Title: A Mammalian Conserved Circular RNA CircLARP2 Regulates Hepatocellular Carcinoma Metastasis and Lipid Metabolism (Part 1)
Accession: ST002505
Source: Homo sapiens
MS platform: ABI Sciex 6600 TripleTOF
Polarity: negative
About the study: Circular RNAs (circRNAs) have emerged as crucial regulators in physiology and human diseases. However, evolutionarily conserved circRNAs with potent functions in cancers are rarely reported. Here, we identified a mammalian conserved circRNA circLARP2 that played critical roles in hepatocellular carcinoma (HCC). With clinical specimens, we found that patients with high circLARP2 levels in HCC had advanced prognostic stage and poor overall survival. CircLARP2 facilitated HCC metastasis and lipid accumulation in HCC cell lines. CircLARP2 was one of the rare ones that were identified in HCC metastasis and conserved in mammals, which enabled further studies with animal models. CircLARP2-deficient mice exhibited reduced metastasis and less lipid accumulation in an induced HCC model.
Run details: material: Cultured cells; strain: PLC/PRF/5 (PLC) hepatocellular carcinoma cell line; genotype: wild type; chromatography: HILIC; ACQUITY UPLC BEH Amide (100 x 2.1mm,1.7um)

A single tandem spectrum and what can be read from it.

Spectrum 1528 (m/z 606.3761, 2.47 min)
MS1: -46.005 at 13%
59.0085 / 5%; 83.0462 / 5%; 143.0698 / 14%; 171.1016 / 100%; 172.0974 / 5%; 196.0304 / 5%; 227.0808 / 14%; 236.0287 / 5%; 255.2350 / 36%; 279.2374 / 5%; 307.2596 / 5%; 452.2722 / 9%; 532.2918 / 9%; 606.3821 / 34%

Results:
1528 (606.3761): Ion formula C30H57NO9P-; adduct and structure open.
Peak assignments: 171.1016: C9H15O3-; 172.0974: C8H14NO3-; 227.0808: C10H13NO5-•; 606.3821: precursor
